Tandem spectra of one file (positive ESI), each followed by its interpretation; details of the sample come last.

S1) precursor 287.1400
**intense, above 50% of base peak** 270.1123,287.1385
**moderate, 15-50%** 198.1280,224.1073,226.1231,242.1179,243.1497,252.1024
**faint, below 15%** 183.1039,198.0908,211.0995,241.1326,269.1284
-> Ion C16H19N2O3+, likely [M+H]+ of C16H18N2O3; structure open. (p = 0.90). RT 4.2 min.
Peak formulas, by exact mass: 198.0908 C13H12NO+; 198.1280 C14H16N+; 224.1073 C15H14NO+; 226.1231 C15H16NO+; 241.1326 C15H17N2O+; 242.1179 C15H16NO2+; 243.1497 C15H19N2O+; 252.1024 C16H14NO2+; 269.1284 C16H17N2O2+; 270.1123 C16H16NO3+; 287.1385 precursor

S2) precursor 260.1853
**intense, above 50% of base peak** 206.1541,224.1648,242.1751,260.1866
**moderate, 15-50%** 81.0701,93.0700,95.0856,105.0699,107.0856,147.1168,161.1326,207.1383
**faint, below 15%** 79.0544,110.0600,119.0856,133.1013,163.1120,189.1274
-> Composition C13H26NO4+; not identified further. (p = 0.99). RT 4.2 min.
Peak formulas, by exact mass: 79.0544 C6H7+; 81.0701 C6H9+; 93.0700 C7H9+; 95.0856 C7H11+; 105.0699 C8H9+; 107.0856 C8H11+; 110.0600 C6H8NO+; 119.0856 C9H11+; 133.1013 C10H13+; 147.1168 C11H15+; 161.1326 C12H17+; 163.1120 C11H15O+; 189.1274 C13H17O+; 206.1541 C13H20NO+; 207.1383 C13H19O2+; 224.1648 C13H22NO2+; 242.1751 C13H24NO3+; 260.1866 precursor

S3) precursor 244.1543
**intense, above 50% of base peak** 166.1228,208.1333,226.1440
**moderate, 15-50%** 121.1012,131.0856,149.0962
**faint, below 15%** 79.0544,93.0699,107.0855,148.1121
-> Composition C12H22NO4+; not identified further. (p = 1.00). RT 4.5 min.
Peak formulas, by exact mass: 79.0544 C6H7+; 93.0699 C7H9+; 107.0855 C8H11+; 121.1012 C9H13+; 131.0856 C10H11+; 148.1121 C10H14N+; 149.0962 C10H13O+; 166.1228 C10H16NO+; 208.1333 C12H18NO2+; 226.1440 C12H20NO3+

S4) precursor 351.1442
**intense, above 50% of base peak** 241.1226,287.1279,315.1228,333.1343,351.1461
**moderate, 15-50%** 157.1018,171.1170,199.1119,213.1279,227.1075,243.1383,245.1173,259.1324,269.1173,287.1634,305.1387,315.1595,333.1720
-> Unassigned. RT 4.6 min.

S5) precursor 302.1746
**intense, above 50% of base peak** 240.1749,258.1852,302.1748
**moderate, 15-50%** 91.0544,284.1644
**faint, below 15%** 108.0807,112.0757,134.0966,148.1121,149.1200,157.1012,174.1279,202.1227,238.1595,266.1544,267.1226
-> Composition C18H24NO3+; not identified further. (p = 0.99). RT 4.8 min.
Peak formulas, by exact mass: 91.0544 C7H7+; 108.0807 C7H10N+; 112.0757 C6H10NO+; 134.0966 C9H12N+; 148.1121 C10H14N+; 149.1200 C10H15N+•; 157.1012 C12H13+; 174.1279 C12H16N+; 202.1227 C13H16NO+; 238.1595 C17H20N+; 240.1749 C17H22N+; 258.1852 C17H24NO+; 266.1544 C18H20NO+; 284.1644 C18H22NO2+; 302.1748 precursor

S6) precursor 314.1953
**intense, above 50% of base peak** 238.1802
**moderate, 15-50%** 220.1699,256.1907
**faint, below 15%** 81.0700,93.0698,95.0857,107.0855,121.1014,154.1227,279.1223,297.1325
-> Best formula C16H27NO5 as [M+H]+; not identified further. RT 5.0 min.
Peak formulas, by exact mass: 81.0700 C6H9+; 93.0698 C7H9+; 95.0857 C7H11+; 107.0855 C8H11+; 121.1014 C9H13+; 154.1227 C9H16NO+; 220.1699 C14H22NO+; 238.1802 C14H24NO2+; 256.1907 C14H26NO3+

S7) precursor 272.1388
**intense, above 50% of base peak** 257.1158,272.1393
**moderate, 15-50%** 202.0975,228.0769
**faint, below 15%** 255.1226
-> Level 4: C15H17N3O2 | [M+H]+. RT 5.2 min.
Peak formulas, by exact mass: 202.0975 C11H12N3O+; 228.0769 C12H10N3O2+; 257.1158 C14H15N3O2+•; 272.1393 precursor

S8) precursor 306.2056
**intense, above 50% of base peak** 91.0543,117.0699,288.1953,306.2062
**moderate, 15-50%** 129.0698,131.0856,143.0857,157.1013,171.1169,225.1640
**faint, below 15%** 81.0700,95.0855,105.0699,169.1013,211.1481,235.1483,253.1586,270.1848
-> Best ion formula, uncertain: C18H28NO3+. (p = 0.61). RT 5.4 min.
Peak formulas, by exact mass: 81.0700 C6H9+; 91.0543 C7H7+; 95.0855 C7H11+; 105.0699 C8H9+; 117.0699 C9H9+; 129.0698 C10H9+; 131.0856 C10H11+; 143.0857 C11H11+; 157.1013 C12H13+; 171.1169 C13H15+; 211.1481 C16H19+; 225.1640 C17H21+; 235.1483 C18H19+; 253.1586 C18H21O+; 270.1848 C18H24NO+; 288.1953 C18H26NO2+; 306.2062 precursor

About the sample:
Source given for the study: environmental samples
Mass spectrometer: Q Exactive
Sample metadata: material: seawater dissolved organic matter; method: C18 reverse phase, positive ESI, Q Exactive; extract: PPL solid-phase extraction, methanol elution; latitude and longitude as deposited: 34.85 N, 121.56 W
Study: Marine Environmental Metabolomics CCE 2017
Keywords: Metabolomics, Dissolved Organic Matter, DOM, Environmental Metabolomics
